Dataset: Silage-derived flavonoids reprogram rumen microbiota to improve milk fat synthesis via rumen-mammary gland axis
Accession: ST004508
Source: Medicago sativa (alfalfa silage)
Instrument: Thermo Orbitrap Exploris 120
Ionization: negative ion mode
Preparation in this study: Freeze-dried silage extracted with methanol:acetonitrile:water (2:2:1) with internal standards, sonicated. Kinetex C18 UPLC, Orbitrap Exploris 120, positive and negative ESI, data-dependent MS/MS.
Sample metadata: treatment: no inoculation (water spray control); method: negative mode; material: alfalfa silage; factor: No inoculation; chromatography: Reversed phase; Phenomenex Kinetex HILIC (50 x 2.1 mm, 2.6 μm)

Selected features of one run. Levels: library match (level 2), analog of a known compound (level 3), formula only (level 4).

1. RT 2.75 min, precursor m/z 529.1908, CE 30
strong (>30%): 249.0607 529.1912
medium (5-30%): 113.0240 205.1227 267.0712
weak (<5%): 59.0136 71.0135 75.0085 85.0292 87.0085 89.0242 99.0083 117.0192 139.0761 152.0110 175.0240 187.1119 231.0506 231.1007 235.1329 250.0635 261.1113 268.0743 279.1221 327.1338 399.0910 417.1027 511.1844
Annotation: Ion formula C24H33O13-; adduct and structure open. Likely class: Prenol lipids. (p = 0.99).
Fragment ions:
- 529.1912 = precursor
- 417.1027 = C17H21O12-
- 399.0910 = C17H19O11-
- 279.1221 = C15H19O5-
- 267.0712 = C9H15O9-
- 249.0607 = C9H13O8-
- 231.0506 = C9H11O7-
- 205.1227 = C13H17O2-
- 187.1119 = C13H15O-
- 175.0240 = C6H7O6-
- 152.0110 = C7H4O4-•
- 139.0761 = C8H11O2-
- 113.0240 = C5H5O3-
- 99.0083 = C4H3O3-
- 85.0292 = C4H5O2-
- 75.0085 = C2H3O3-
- 71.0135 = C3H3O2-
- 59.0136 = C2H3O2-

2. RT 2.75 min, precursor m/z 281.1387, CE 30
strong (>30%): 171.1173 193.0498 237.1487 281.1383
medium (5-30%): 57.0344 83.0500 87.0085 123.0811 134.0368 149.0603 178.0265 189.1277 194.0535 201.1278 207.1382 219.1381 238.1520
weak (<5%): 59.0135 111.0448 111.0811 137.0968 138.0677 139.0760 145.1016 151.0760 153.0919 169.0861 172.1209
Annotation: Likely formula C15H22O5 ([M-H]-, ion C15H21O5-). Likely class: Prenol lipids. (p = 0.99).
Structure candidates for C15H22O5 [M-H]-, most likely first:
- CC(C=CC1(O)C2(C)COC1(C)CC(O)C2)=CC(=O)O 0.48
- something else 0.52
Fragment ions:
- 281.1383 = precursor
- 237.1487 = C14H21O3- (loss of CO2)
- 219.1381 = C14H19O2- (loss of CH2O3)
- 207.1382 = C13H19O2- (loss of C2H2O3)
- 201.1278 = C14H17O- (loss of CH4O4)
- 193.0498 = C10H9O4- (loss of C5H12O)
- 189.1277 = C13H17O- (loss of C2H4O4)
- 178.0265 = C9H6O4-•
- 171.1173 = C13H15-
- 149.0603 = C9H9O2-
- 139.0760 = C8H11O2-
- 134.0368 = C8H6O2-•
- 123.0811 = C8H11O-
- 111.0448 = C6H7O2-
- 87.0085 = C3H3O3-
- 83.0500 = C5H7O-
- 57.0344 = C3H5O-

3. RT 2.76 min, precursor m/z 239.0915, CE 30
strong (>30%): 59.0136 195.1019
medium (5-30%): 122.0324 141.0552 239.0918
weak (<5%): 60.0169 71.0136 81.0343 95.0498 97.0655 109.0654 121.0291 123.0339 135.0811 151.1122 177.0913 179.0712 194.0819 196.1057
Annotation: Likely formula C12H16O5 ([M-H]-, ion C12H15O5-). (p = 0.99).
Structure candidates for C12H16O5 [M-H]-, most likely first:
- O=C(O)CC=CCC1C(=O)CCC1CC(=O)O (in silico) 0.12
- 2-carboxyethyl-5-furanpentanoic acid, O=C(O)CCCCc1ccc(CCC(=O)O)o1 0.07
- O=C(O)CC1CCC2OC3CC2(CCC3=O)O1 0.07
- O=C(O)CC1CCC2OC3CC2(CC2OC23)O1 0.05
- 3-methyl-5-carboxypropyl-2-furanpropanoic acid, Cc1cc(CCCC(=O)O)oc1CCC(=O)O 0.03
- something else 0.66
Fragment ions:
- 239.0918 = precursor
- 195.1019 = C11H15O3- (loss of CO2)
- 141.0552 = C7H9O3- (loss of C5H6O2)
- 121.0291 = C7H5O2-
- 59.0136 = C2H3O2-

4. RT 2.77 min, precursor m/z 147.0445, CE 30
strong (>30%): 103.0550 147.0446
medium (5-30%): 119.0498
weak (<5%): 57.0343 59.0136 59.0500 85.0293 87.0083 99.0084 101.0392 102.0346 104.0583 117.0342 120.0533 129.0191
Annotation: Ion formula C9H7O2-; adduct and structure open. (p = 1.00).
Fragment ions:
- 147.0446 = precursor
- 119.0498 = C8H7O- (loss of CO)
- 117.0342 = C8H5O- (loss of CH2O)
- 103.0550 = C8H7- (loss of CO2)
- 101.0392 = C8H5- (loss of CH2O2)

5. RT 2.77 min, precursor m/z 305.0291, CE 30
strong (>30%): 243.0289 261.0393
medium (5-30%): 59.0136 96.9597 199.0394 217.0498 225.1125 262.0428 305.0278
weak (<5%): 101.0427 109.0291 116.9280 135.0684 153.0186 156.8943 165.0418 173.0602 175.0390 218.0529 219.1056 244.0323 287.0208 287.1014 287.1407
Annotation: Likely formula C14H10O8 ([M-H]-, ion C14H9O8-). (p = 0.99).
Fragment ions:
- 305.0278 = precursor
- 261.0393 = C13H9O6- (loss of CO2)
- 243.0289 = C13H7O5- (loss of CH2O3)
- 217.0498 = C12H9O4- (loss of C2O4)
- 199.0394 = C12H7O3-
- 59.0136 = C2H3O2-

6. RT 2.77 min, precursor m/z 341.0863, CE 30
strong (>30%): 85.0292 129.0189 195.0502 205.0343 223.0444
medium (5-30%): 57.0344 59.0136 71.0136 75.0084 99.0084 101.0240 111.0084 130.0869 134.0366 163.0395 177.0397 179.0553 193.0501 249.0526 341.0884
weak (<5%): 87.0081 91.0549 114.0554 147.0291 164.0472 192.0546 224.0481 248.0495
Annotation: Likely formula C15H18O9 ([M-H]-, ion C15H17O9-). (p = 0.96).
Fragment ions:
- 341.0884 = precursor
- 223.0444 = C7H11O8-
- 205.0343 = C7H9O7-
- 195.0502 = C6H11O7-
- 193.0501 = C10H9O4-
- 179.0553 = C6H11O6-
- 177.0397 = C6H9O6-
- 163.0395 = C9H7O3-
- 147.0291 = C5H7O5-
- 129.0189 = C5H5O4-
- 111.0084 = C5H3O3-
- 101.0240 = C4H5O3-
- 99.0084 = C4H3O3-
- 91.0549 = C7H7-
- 85.0292 = C4H5O2-
- 75.0084 = C2H3O3-
- 71.0136 = C3H3O2-
- 59.0136 = C2H3O2-
- 57.0344 = C3H5O-

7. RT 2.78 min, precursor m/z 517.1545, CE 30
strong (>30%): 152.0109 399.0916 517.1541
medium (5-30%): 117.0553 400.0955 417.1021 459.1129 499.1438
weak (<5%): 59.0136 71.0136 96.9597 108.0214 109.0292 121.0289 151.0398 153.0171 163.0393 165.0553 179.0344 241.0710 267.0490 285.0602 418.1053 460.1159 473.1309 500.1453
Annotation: Likely formula C22H30O14 ([M-H]-, ion C22H29O14-). Likely class: Organooxygen compounds. (p = 0.99).
Structure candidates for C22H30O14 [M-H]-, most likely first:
- CC(C)(O)CC(=O)OCC1(O)COC(OC2C(Oc3ccc(O)c(C(=O)O)c3)OCC(O)C2O)C1O (in silico) 0.21
- something else 0.79
Fragment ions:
- 517.1541 = precursor
- 499.1438 = C22H27O13- (loss of H2O)
- 459.1129 = C19H23O13- (loss of C3H6O)
- 417.1021 = C17H21O12-
- 399.0916 = C17H19O11-
- 152.0109 = C7H4O4-•
- 117.0553 = C5H9O3-
- 109.0292 = C6H5O2-
- 59.0136 = C2H3O2-

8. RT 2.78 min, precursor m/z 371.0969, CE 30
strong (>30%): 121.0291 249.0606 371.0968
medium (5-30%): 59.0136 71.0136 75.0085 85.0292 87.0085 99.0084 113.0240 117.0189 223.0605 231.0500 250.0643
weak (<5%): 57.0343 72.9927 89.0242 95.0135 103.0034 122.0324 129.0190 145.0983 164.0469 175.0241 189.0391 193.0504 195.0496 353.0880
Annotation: 6-(3-benzoyloxy-2-hydroxypropoxy)-3,4,5-trihydroxyoxane-2-carboxylic acid, C16H20O10, [M-H]-, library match (level 2). SMILES c1(C(=O)OCC(O)COC2OC(C(=O)O)C(O)C(O)C2O)ccccc1 No standard was run, so an isomer is possible.
Fragment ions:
- 371.0968 = precursor
- 249.0606 = C9H13O8-
- 231.0500 = C9H11O7-
- 189.0391 = C7H9O6-
- 175.0241 = C6H7O6-
- 129.0190 = C5H5O4-
- 121.0291 = C7H5O2-
- 117.0189 = C4H5O4-
- 113.0240 = C5H5O3-
- 103.0034 = C3H3O4-
- 99.0084 = C4H3O3-
- 95.0135 = C5H3O2-
- 89.0242 = C3H5O3-
- 87.0085 = C3H3O3-
- 85.0292 = C4H5O2-
- 75.0085 = C2H3O3-
- 72.9927 = C2HO3-
- 71.0136 = C3H3O2-
- 59.0136 = C2H3O2-
- 57.0343 = C3H5O-
